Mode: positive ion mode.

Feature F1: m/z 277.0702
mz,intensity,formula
121.0635,7,C8H9O+ (C6H4O5 lost)
145.0631,9,C10H9O+ (C4H4O5 lost)
151.0356,8,
161.0582,33,C10H9O2+ (C4H4O4 lost)
163.0725,16,
173.0569,7,
176.0464,26,C10H8O3+•
189.0521,6,C11H9O3+ (C3H4O3 lost)
191.0686,100,C11H11O3+ (C3H2O3 lost)
192.0738,19,
Assignment: Ion C14H13O6+, likely [M+H]+ of C14H12O6; structure open. (p = 0.90). Observed at 174 s.
Ranked candidates for C14H12O6 [M+H]+: Cc1cc2cc(O)cc(O)c2c(O)c1C(=O)CC(=O)O, p=18%; 4-(7-hydroxy-5-methyl-4-oxochromen-2-yl)-3-oxobutanoic acid, Cc1cc(O)cc2oc(CC(=O)CC(=O)O)cc(=O)c12 (in silico), p=15%; not listed, p=67%

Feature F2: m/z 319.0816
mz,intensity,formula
111.0061,8,C5H3O3+
127.0375,9,C6H7O3+ (C10H8O4 lost)
151.0376,66,C8H7O3+ (C8H8O4 lost)
152.0411,6,
153.0171,7,C7H5O4+ (C9H10O3 lost)
191.0691,55,C11H11O3+ (C5H4O4 lost)
192.0719,5,
193.0488,8,C10H9O4+ (C6H6O3 lost)
259.0591,100,C14H11O5+ (C2H4O2 lost)
260.0628,12,
Assignment: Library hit: Octoketide 4b; C16H14O7; [M+H]+; Cc1cc(O)cc2c1C(=O)CC(O)(Cc1cc(=O)cc(O)o1)O2. Belongs to Organoheterocyclic compounds / Benzopyrans. Observed at 176 s.

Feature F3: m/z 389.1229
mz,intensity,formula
260.0292,13,C13H8O6+•
275.0544,68,C14H11O6+ (C6H10O2 lost)
276.0568,15,
286.0458,51,C15H10O6+•
290.0410,44,C14H10O7+•
301.1089,13,
303.0473,27,C15H11O7+ (C5H10O lost)
304.0562,41,C15H12O7+•
305.0648,100,C15H13O7+ (C5H8O lost)
329.1032,23,
Assignment: Ion C20H21O8+, likely [M+H]+ of C20H20O8; structure open. (p = 0.97). Observed at 216 s.
Ranked candidates for C20H20O8 [M+H]+: COc1c(O)c2c3c(c(O)cc(C)c3c1O)C(=O)C(O)(C(C)(C)C(C)=O)C2=O, p=14%; Isomer of aurantionone, COc1c(O)c2c3c(c(C)cc(O)c3c1O)C(=O)C(O)(C(C)(C)C(C)=O)C2=O, p=14%; peniciherqueinone, COc1c(O)c2c3c(c1O)C(=O)C1(O)C(=C3C(C)=C(O)C2=O)OC(C)C1(C)C, p=4%; not listed, p=68%

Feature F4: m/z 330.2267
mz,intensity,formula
81.0669,4,
84.0791,10,C5H10N+
95.0831,6,
115.0371,6,C5H7O3+
116.1053,100,C6H14NO+
123.1150,39,C9H15+
124.1176,4,
142.1216,17,C8H16NO+ (C9H16O4 lost)
149.0582,6,C9H9O2+ (C8H23NO3 lost)
330.2262,15,C17H32NO5+ (precursor)
Assignment: Ion C17H32NO5+, likely [M+H]+ of C17H31NO5; structure open. Class: Fatty Acyls. (p = 0.94). Observed at 157 s.
Ranked candidates for C17H31NO5 [M+H]+: COCCN1C(C)(C)CC(OC(=O)CCCC(=O)O)CC1(C)C (in silico), p=9%; COCCN1C(C)(C)CC(OC(=O)CCC(=O)OC)CC1(C)C (in silico), p=6%; not listed, p=85%

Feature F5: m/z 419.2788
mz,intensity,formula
171.1155,45,C13H15+
173.1308,59,C13H17+
201.1622,41,C15H21+
247.1676,54,C16H23O2+ (C9H16O3 lost)
309.2194,43,C22H29O+ (C3H10O4 lost)
327.2304,41,C22H31O2+ (C3H8O3 lost)
337.2516,50,C24H33O+ (CH6O4 lost)
355.2632,49,
365.2461,100,C25H33O2+ (3 H2O lost)
383.2578,90,C25H35O3+ (2 H2O lost)
Assignment: Composition C25H39O5+; not identified further. (p = 1.00). Observed at 261 s.

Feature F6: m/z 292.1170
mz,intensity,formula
146.0589,35,C9H8NO+ (C6H10O4 lost)
174.0531,30,C10H8NO2+ (C5H10O3 lost)
192.0641,100,C10H10NO3+ (C5H8O2 lost)
193.0680,12,
204.0643,71,C11H10NO3+ (C4H8O2 lost)
230.0797,11,C13H12NO3+ (C2H6O2 lost)
232.0960,7,C13H14NO3+ (C2H4O2 lost)
246.1112,32,C14H16NO3+ (CH2O2 lost)
274.1068,42,C15H16NO4+ (H2O lost)
275.1101,6,
Assignment: Ion C15H18NO5+, likely [M+H]+ of C15H17NO5; structure open. (p = 0.96). Observed at 206 s.

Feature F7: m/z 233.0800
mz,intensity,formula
151.0372,17,C8H7O3+ (C5H6O lost)
190.0615,13,C11H10O3+•
191.0693,100,C11H11O3+ (C2H2O lost)
192.0726,8,
233.0798,10,C13H13O4+ (precursor)
Assignment: Composition C13H13O4+; not identified further. Class: Benzopyrans. (p = 1.00). Observed at 183 s.

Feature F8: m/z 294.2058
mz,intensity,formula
123.0779,29,
128.0687,28,C6H10NO2+ (C11H18O lost)
154.0853,56,C8H12NO2+ (C9H16O lost)
156.1366,21,C9H18NO+ (C8H10O2 lost)
182.1528,100,C11H20NO+ (C6H8O2 lost)
184.1323,73,C10H18NO2+ (C7H10O lost)
196.1325,27,C11H18NO2+ (C6H10O lost)
210.1122,28,C11H16NO3+ (C6H12 lost)
266.2104,38,C16H28NO2+ (CO lost)
294.2073,44,C17H28NO3+ (precursor)
Assignment: Composition C17H28NO3+; not identified further. (p = 0.99). Observed at 246 s.

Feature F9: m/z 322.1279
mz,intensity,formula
85.0646,3,
146.0591,9,C9H8NO+ (C7H12O5 lost)
174.0540,7,C10H8NO2+ (C6H12O4 lost)
192.0643,100,C10H10NO3+ (C6H10O3 lost)
193.0682,10,
204.0625,4,
276.1226,36,C15H18NO4+ (CH2O2 lost)
277.1262,5,
322.1283,12,C16H20NO6+ (precursor)
Assignment: Ion C16H20NO6+, likely [M+H]+ of C16H19NO6; structure open. (p = 0.89). Observed at 195 s.

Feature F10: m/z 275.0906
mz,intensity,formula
191.0695,61,C11H11O3+ (C4H4O2 lost)
201.0880,16,
211.0746,20,C14H11O2+ (CH2O2 + H2O lost)
229.0860,43,
233.0800,100,C13H13O4+ (C2H2O lost)
234.0842,25,
239.0680,15,C15H11O3+ (2 H2O lost)
242.0579,20,
257.0794,94,C15H13O4+ (H2O lost)
275.0898,30,C15H15O5+ (precursor)
Assignment: Ion C15H15O5+, likely [M+H]+ of C15H14O5; structure open. (p = 0.95). Observed at 208 s.
Ranked candidates for C15H14O5 [M+H]+: atrochrysone, CC1(O)CC(=O)c2c(cc3cc(O)cc(O)c3c2O)C1, p=8%; 3,6,9-trihydroxy-3,7-dimethyl-2H-benzo[f]chromen-1-one, Cc1cc(O)cc2c3c(cc(O)c12)OC(C)(O)CC3=O, p=7%; not listed, p=85%

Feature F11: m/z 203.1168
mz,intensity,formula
115.0523,6,C9H7+ (C3H8N2O lost)
117.0681,13,C9H9+ (C3H6N2O lost)
143.0715,18,C10H9N+•
144.0792,100,C10H10N+ (C2H5NO lost)
145.0814,10,
155.0579,7,
201.0997,4,
Assignment: Neutral formula C12H14N2O ([M+H]+); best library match N-Acetyltryptamine, SMILES CC(=O)NCCc1c[nH]c2ccccc12. Belongs to Indoles and derivatives. Observed at 187 s.

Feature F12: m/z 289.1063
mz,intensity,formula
190.0612,12,C11H10O3+•
205.0846,23,C12H13O3+ (C4H4O2 lost)
213.0541,15,C13H9O3+ (C3H8O2 lost)
228.0777,28,C14H12O3+•
229.0844,33,C14H13O3+ (C2H4O2 lost)
232.0732,15,
243.1005,53,C15H15O3+ (CH2O2 lost)
247.0958,100,C14H15O4+ (C2H2O lost)
256.0721,27,C15H12O4+•
271.0956,57,C16H15O4+ (H2O lost)
Assignment: Ion C16H17O5+, likely [M+H]+ of C16H16O5; structure open. (p = 0.98). Observed at 195 s.

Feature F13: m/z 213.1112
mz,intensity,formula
91.0534,77,C7H7+ (C4H10O4 lost)
105.0676,37,
107.0841,30,C8H11+ (C3H6O4 lost)
117.0686,26,C9H9+ (C2H8O4 lost)
121.0632,18,C8H9O+ (C3H8O3 lost)
135.0791,28,C9H11O+ (C2H6O3 lost)
153.0550,18,
169.0496,24,
195.1006,20,C11H15O3+ (H2O lost)
213.1105,100,C11H17O4+ (precursor)
Assignment: Ion C11H17O4+, likely [M+H]+ of C11H16O4; structure open. (p = 0.99). Observed at 180 s.
Ranked candidates for C11H16O4 [M+H]+: 6-(s-butyl)-5-(hydroxymethyl)-4-methoxy-2h-pyran-2-one, CCC(C)c1oc(=O)cc(OC)c1CO, p=24%; CCC(CO)c1oc(=O)cc(OC)c1C (in silico), p=5%; 5-[(2S)-1-hydroxybutan-2-yl]-4-methoxy-6-methylpyran-2-one, CCC(CO)c1c(OC)cc(=O)oc1C, p=4%; not listed, p=67%

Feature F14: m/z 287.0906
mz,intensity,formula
201.0549,5,
217.0480,7,C12H9O4+ (C4H6O lost)
229.0475,12,C13H9O4+ (C3H6O lost)
244.0709,8,
256.0739,6,
257.0424,22,C14H9O5+ (C2H6 lost)
272.0670,100,C15H12O5+•
273.0699,10,
274.0450,24,
287.0904,28,C16H15O5+ (precursor)
Assignment: Ion C16H15O5+, likely [M+H]+ of C16H14O5; structure open. (p = 0.94). Observed at 240 s.

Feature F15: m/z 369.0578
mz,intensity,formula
95.0472,7,C6H7O+
97.0645,6,C6H9O+
123.0773,11,
209.0783,9,
237.1072,12,
255.1179,5,
295.0174,11,C14H8NaO6+ (C3H6O2 lost)
309.0358,100,
310.0397,16,
337.0310,44,C16H10NaO7+ (CH4O lost)
Assignment: Ion C17H14NaO8+, likely [M+Na]+ of C17H14O8; structure open. (p = 0.93). Observed at 216 s.
Ranked candidates for C17H14O8 [M+Na]+: COC(=O)c1cc(O)c2c(c1OC(C)=O)C(=O)C1=C(CC(C)O1)C2=O, p=9%; COC(=O)C1(c2c(OC)oc3cccc(O)c3c2=O)OC=C(C)C1=O, p=7%; Brocaenol B, COC(=O)C12Oc3cccc(O)c3C(=O)C1=C(OC)OC=C(C)C2=O, p=5%; not listed, p=79%

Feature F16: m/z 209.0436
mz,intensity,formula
108.0192,24,C6H4O2+•
123.0065,20,
135.0063,21,
136.0141,93,C7H4O3+•
138.0299,71,C7H6O3+•
151.0378,20,C8H7O3+ (C2H2O2 lost)
166.0251,59,C8H6O4+•
179.0332,23,C9H7O4+ (CH2O lost)
181.0484,31,C9H9O4+ (CO lost)
209.0436,100,C10H9O5+ (precursor)
Assignment: Composition C10H9O5+; not identified further. (p = 1.00). Observed at 226 s.

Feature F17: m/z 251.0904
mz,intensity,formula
161.0574,17,C10H9O2+ (C3H6O3 lost)
167.0325,15,C8H7O4+ (C5H8O lost)
179.0695,5,C10H11O3+ (C3H4O2 lost)
189.0544,10,C11H9O3+ (C2H6O2 lost)
191.0665,10,
206.0565,7,
207.0636,100,C11H11O4+ (C2H4O lost)
208.0676,11,
249.0765,7,
251.0893,6,C13H15O5+ (precursor)
Assignment: Ion C13H15O5+, likely [M+H]+ of C13H14O5; structure open. Class: Benzopyrans. (p = 0.97). Observed at 164 s.
Ranked candidates for C13H14O5 [M+H]+: 2-(2'-hydroxypropyl)-5-methyl-7,8-dihydroxy-chromone, Cc1cc(O)c(O)c2oc(CC(C)O)cc(=O)c12, p=24%; not listed, p=76%

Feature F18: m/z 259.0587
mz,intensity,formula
143.0478,5,C10H7O+ (C4H4O4 lost)
161.0580,22,C10H9O2+ (C4H2O3 lost)
171.0427,4,C11H7O2+ (C3H4O3 lost)
175.0743,7,C11H11O2+ (C3O3 lost)
185.0571,4,C12H9O2+ (C2H2O3 lost)
191.0693,4,
203.0696,5,C12H11O3+ (C2O2 lost)
217.0481,100,C12H9O4+ (C2H2O lost)
218.0516,11,
259.0592,24,C14H11O5+ (precursor)
Assignment: Ion C14H11O5+, likely [M+H]+ of C14H10O5; structure open. (p = 0.99). Observed at 211 s.
Ranked candidates for C14H10O5 [M+H]+: 8,10-dihydroxy-5-methylbenzo[h]chromene-2,4-dione, Cc1cc2cc(O)cc(O)c2c2c1C(=O)CC(=O)O2, p=30%; not listed, p=70%

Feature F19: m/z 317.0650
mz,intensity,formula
202.0604,8,
230.0567,44,C13H10O4+•
231.0613,8,
242.0544,11,C14H10O4+•
243.0622,7,C14H11O4+ (C2H2O3 lost)
258.0511,100,C14H10O5+•
259.0545,18,
273.0753,58,C15H13O5+ (CO2 lost)
274.0811,9,
297.0392,18,
Assignment: Composition C16H13O7+; not identified further. (p = 1.00). Observed at 215 s.

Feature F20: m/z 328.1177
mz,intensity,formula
95.0482,7,C6H7O+
138.0538,15,C7H8NO2+ (C11H10O3 lost)
217.0484,100,C12H9O4+ (C6H9NO lost)
218.0514,15,
255.0998,18,C16H15O3+ (C2H3NO2 lost)
283.0960,17,C17H15O4+ (CH3NO lost)
310.1063,7,C18H16NO4+ (H2O lost)
311.0905,66,C18H15O5+ (NH3 lost)
312.0967,13,
328.1166,12,C18H18NO5+ (precursor)
Assignment: Composition C18H18NO5+; not identified further. (p = 0.98). Observed at 185 s.

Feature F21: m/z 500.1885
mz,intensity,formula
121.0630,22,C8H9O+
136.0605,79,
150.0898,100,C9H12NO+
151.0921,10,
192.1009,31,C11H14NO2+
202.0842,9,C12H12NO2+
261.1225,8,C14H17N2O3+
319.1270,13,
347.1221,15,
365.1338,17,
Assignment: Ion C22H26N7O7+, likely [M+H]+ of C22H25N7O7; structure open. (p = 0.99). Observed at 163 s.
Ranked candidates for C22H25N7O7 [M+H]+: COc1ccc(CC(NC(C)=O)C(=O)NC2C(C(=O)O)OC(n3cnc4c(N)ncnc43)C2O)cc1 (in silico), p=18%; not listed, p=82%

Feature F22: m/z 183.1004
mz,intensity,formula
83.0115,15,C4H3O2+ (C6H12O lost)
91.0531,12,C7H7+ (C3H8O3 lost)
101.0219,8,C4H5O3+ (C6H10 lost)
111.0431,7,C6H7O2+ (C4H8O lost)
119.0837,7,C9H11+ (CH2O2 + H2O lost)
139.0374,8,C7H7O3+ (C3H8 lost)
153.0533,92,C8H9O3+ (C2H6 lost)
154.0609,100,C8H10O3+•
155.0640,9,
183.1002,63,C10H15O3+ (precursor)
Assignment: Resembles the [M+H]+ spectrum of Germicidin A (CCc1c(O)cc(C(C)CC)oc1=O, m/z 197.1172); the precursor differs by -CH2. 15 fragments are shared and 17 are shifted. That gives C10H14O3 ([M+H]+). The formula is firmer than the structure. Observed at 200 s.

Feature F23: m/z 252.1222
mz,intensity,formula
105.0680,8,C8H9+ (C5H9NO4 lost)
118.0639,8,C8H8N+ (C5H10O4 lost)
119.0710,11,C8H9N+•
120.0793,7,C8H10N+ (C5H8O4 lost)
121.0632,12,C8H9O+ (C5H9NO3 lost)
129.0687,9,C10H9+ (C3H9NO4 lost)
146.0949,100,C10H12N+ (C3H6O4 lost)
147.0982,9,
192.1005,16,C11H14NO2+ (C2H4O2 lost)
206.1161,6,C12H16NO2+ (CH2O2 lost)
Assignment: Ion C13H18NO4+, likely [M+H]+ of C13H17NO4; structure open. Class: Carboxylic acids and derivatives. (p = 1.00). Observed at 144 s.
Ranked candidates for C13H17NO4 [M+H]+: 1-methyl hydrogen 3-phenyl-2(s),2'(s)-iminodipropionate, COC(=O)C(Cc1ccccc1)NC(C)C(=O)O, p=24%; not listed, p=76%

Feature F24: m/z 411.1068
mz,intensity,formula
125.0575,23,
139.0729,15,
153.0525,42,C8H9O3+
163.0376,100,C9H7O3+
167.0687,37,C9H11O3+
195.0637,52,C10H11O4+
217.0479,80,C12H9O4+ (C10H10O4 lost)
323.0922,42,
351.0857,79,C20H15O6+ (C2H4O2 lost)
411.1065,74,C22H19O8+ (precursor)
Assignment: Composition C22H19O8+; not identified further. (p = 0.98). Observed at 230 s.

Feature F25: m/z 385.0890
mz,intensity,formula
294.0491,31,
295.0514,6,
321.0357,3,
325.0678,100,
326.0714,18,
353.0624,7,C17H14NaO7+ (CH4O lost)
385.0897,92,C18H18NaO8+ (precursor)
Assignment: [M+Na]+, C18H18O8, COC(=O)c1cc(O)cc(OC)c1Oc1cc(C)cc(O)c1C(=O)OC, methyl asterrate [level 2]. Belongs to Benzene and substituted derivatives. Observed at 241 s.

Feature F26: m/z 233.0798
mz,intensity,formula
141.0685,10,C11H9+ (C2H4O4 lost)
144.0555,10,
145.0633,13,
159.0793,19,C11H11O+ (C2H2O3 lost)
169.0633,11,C12H9O+ (CH2O2 + H2O lost)
172.0490,11,
187.0740,100,C12H11O2+ (CH2O2 lost)
188.0771,9,
200.0448,26,C12H8O3+•
215.0692,60,C13H11O3+ (H2O lost)
Assignment: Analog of (R)Semivioxanthin (COc1cc(O)c2c(O)c3c(cc2c1)CC(C)OC3=O); mass difference -42.0106, -C2H2O. 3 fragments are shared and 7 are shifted. Likely C13H12O4, observed as [M+H]+. The scaffold is a hypothesis. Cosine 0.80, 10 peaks. Observed at 237 s.

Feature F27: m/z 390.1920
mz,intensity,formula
162.0283,6,C7H4N3O2+
163.0603,6,C7H7N4O+
165.0772,7,
192.0622,13,C8H8N4O2+•
193.0701,100,C8H9N4O2+ (C14H15N lost)
194.0733,13,
198.1255,24,C14H16N+ (C8H8N4O2 lost)
322.1301,44,
323.1305,7,
390.1906,22,C22H24N5O2+ (precursor)
Assignment: [M+H]+, C22H23N5O2, C=CC(C)(C)C12CC3C(=O)NC(=Cc4c[nH]cn4)C(=O)N3C1Nc1ccccc12, Roquefortine C [level 2]. Compound class: Organoheterocyclic compounds / Indoles and derivatives. Observed at 212 s.

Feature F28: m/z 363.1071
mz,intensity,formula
256.0726,7,
257.0432,14,C14H9O5+ (C4H10O3 lost)
271.0590,10,C15H11O5+ (C3H8O3 lost)
272.0670,100,C15H12O5+•
273.0706,14,
284.0312,9,
287.0914,27,
288.0943,6,
299.0541,50,C16H11O6+ (C2H8O2 lost)
300.0597,9,
Assignment: C18H18O8, seen as [M+H]+. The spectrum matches methyl asterrate, COC(=O)c1cc(O)cc(OC)c1Oc1cc(C)cc(O)c1C(=O)OC (MSI level 2). Observed at 243 s.

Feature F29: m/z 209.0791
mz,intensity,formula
91.0534,25,C7H7+ (C4H6O4 lost)
103.0534,14,C8H7+ (C3H6O4 lost)
105.0678,16,
131.0846,22,C10H11+ (CH2O4 lost)
135.0793,18,C9H11O+ (C2H2O3 lost)
148.0494,26,
148.1111,39,
163.0741,100,C10H11O2+ (CH2O2 lost)
176.0446,14,C10H8O3+•
191.0688,59,C11H11O3+ (H2O lost)
Assignment: Ion C11H13O4+, likely [M+H]+ of C11H12O4; structure open. Class: Benzopyrans. (p = 0.94). Observed at 167 s.

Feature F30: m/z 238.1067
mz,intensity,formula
109.0635,8,C7H9O+ (C5H7NO3 lost)
118.0634,18,C8H8N+ (C4H8O4 lost)
121.0630,13,C8H9O+ (C4H7NO3 lost)
133.0630,13,C9H9O+ (C3H7NO3 lost)
135.0665,9,
137.0581,34,C8H9O2+ (C4H7NO2 lost)
150.0899,100,C9H12NO+ (C3H4O3 lost)
151.0933,8,
161.0583,5,C10H9O2+ (C2H7NO2 lost)
179.0690,11,C10H11O3+ (C2H5NO lost)
Assignment: Ion C12H16NO4+, likely [M+H]+ of C12H15NO4; structure open. Class: Carboxylic acids and derivatives. (p = 0.99). Observed at 170 s.
Ranked candidates for C12H15NO4 [M+H]+: N-Acetyl-O-methyltyrosine, COc1ccc(CC(NC(C)=O)C(=O)O)cc1, p=30%; not listed, p=70%

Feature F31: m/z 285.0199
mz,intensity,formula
65.0379,4,C5H5+
92.0480,70,C6H6N+ (C4H4ClN3O2S lost)
108.0430,100,C6H6NO+ (C4H4ClN3OS lost)
109.0458,6,
110.0587,6,C6H8NO+ (C4H2ClN3OS lost)
120.0536,4,C6H6N3+ (C4H4ClNO2S lost)
130.0150,13,C4H5ClN3+ (C6H5NO2S lost)
156.0096,92,C6H6NO2S+ (C4H4ClN3 lost)
157.0114,5,
216.1036,4,
Assignment: Sulfachloropyridazine, C10H9ClN4O2S, [M+H]+, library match (level 2). SMILES c1cc(N)ccc1S(=O)(=O)Nc1ccc(Cl)nn1. Compound class: Benzene and substituted derivatives. Observed at 166 s.

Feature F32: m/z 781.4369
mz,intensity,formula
123.0418,21,
129.0537,31,C6H9O3+
157.0997,24,C12H13+
205.0700,46,C8H13O6+
237.0745,29,C12H13O5+
253.1933,100,C19H25+
271.2043,41,C19H27O+
391.2460,32,C23H35O5+
763.4286,60,
781.4341,22,C41H65O14+ (precursor)
Assignment: Ion C41H65O14+, likely [M+H]+ of C41H64O14; structure open. Class: Steroids and steroid derivatives. (p = 0.91). Observed at 249 s.

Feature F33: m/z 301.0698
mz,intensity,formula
151.0379,8,C8H7O3+ (C8H6O3 lost)
204.0039,13,
219.0273,100,C11H7O5+ (C5H6O lost)
220.0305,11,
222.0144,3,
237.0394,19,
284.0304,7,
299.0553,11,
Assignment: Composition C16H13O6+; not identified further. (p = 0.98). Observed at 225 s.

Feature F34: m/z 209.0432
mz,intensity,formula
108.0196,17,C6H4O2+•
123.0071,18,
135.0057,14,
136.0136,92,C7H4O3+•
138.0294,47,C7H6O3+•
151.0382,16,C8H7O3+ (C2H2O2 lost)
166.0250,52,C8H6O4+•
179.0324,24,C9H7O4+ (CH2O lost)
181.0486,24,C9H9O4+ (CO lost)
209.0441,100,C10H9O5+ (precursor)
Assignment: Composition C10H9O5+; not identified further. (p = 1.00). Observed at 189 s.
Ranked candidates: 5,6-dimethoxy-1-benzofuran-4,7-dione, COC1=C(OC)C(=O)c2occc2C1=O as [M+H]+, p=10%; COC(=O)c1cc(O)cc(OC)c1C(=O)O as [M+H-H2O]+ (in silico), p=9%; 4,6-dimethoxy-1-benzofuran-2,3-dione, COc1cc(OC)c2c(c1)OC(=O)C2=O as [M+H]+, p=6%; not listed, p=75%

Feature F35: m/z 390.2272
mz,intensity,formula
131.0469,16,
131.0837,100,C10H11+
132.0879,13,
133.0270,85,C8H5O2+
145.0995,35,C11H13+
149.0591,18,C9H9O2+
161.0570,26,
185.1320,13,C14H17+
203.1430,13,
231.1364,68,C15H19O2+ (C7H13NO3 lost)
Assignment: Composition C22H32NO5+; not identified further. Class: Naphthofurans. (p = 1.00). Observed at 244 s.

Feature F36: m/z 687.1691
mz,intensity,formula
173.0198,4,
209.0434,20,C10H9O5+
355.0786,100,
356.0819,19,
389.0554,4,
407.0646,4,
Assignment: Composition C34H32NaO14+; not identified further. Class: Benzene and substituted derivatives. (p = 0.98). Observed at 224 s.

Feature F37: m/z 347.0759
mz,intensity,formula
228.0403,11,C13H8O4+•
243.0638,7,C14H11O4+ (C3H4O4 lost)
245.0429,9,C13H9O5+ (C4H6O3 lost)
258.0515,7,
259.0589,11,C14H11O5+ (C3H4O3 lost)
271.0590,8,C15H11O5+ (C2H4O3 lost)
273.0385,100,C14H9O6+ (C3H6O2 lost)
273.0746,11,C15H13O5+ (C2H2O3 lost)
274.0420,16,
288.0622,28,C15H12O6+•
Assignment: Ion C17H15O8+, likely [M+H]+ of C17H14O8; structure open. (p = 0.95). Observed at 215 s.
Ranked candidates for C17H14O8 [M+H]+: COC(=O)C1=CC(=O)C=C(OC)C12OC(=O)c1c(O)cc(C)cc1O2, p=14%; not listed, p=86%

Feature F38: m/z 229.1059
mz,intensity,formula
83.0475,15,C5H7O+ (C6H10O4 lost)
106.0625,6,
109.0619,9,
111.0770,8,
151.0740,19,C9H11O2+ (C2H6O3 lost)
157.0480,100,C7H9O4+ (C4H8O lost)
167.0286,7,
182.0582,7,
193.0879,19,
229.1051,16,C11H17O5+ (precursor)
Assignment: Ion C11H17O5+, likely [M+H]+ of C11H16O5; structure open. (p = 0.94). Observed at 152 s.
Ranked candidates for C11H16O5 [M+H]+: CCC(C)(O)c1oc(=O)cc(OC)c1CO (in silico), p=15%; not listed, p=85%

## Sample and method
Source: Pseudonectria foliicola
Mass spectrometer: impact HD
Study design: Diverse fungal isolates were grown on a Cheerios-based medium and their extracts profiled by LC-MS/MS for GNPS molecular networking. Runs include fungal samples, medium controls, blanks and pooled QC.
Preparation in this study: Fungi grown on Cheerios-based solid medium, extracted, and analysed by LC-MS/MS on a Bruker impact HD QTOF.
Medium: Cheerios-based medium
Material: fungal culture extract
Project: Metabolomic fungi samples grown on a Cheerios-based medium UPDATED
Keywords: Metabolomic, fungi, Microbes, Cheerios
Repository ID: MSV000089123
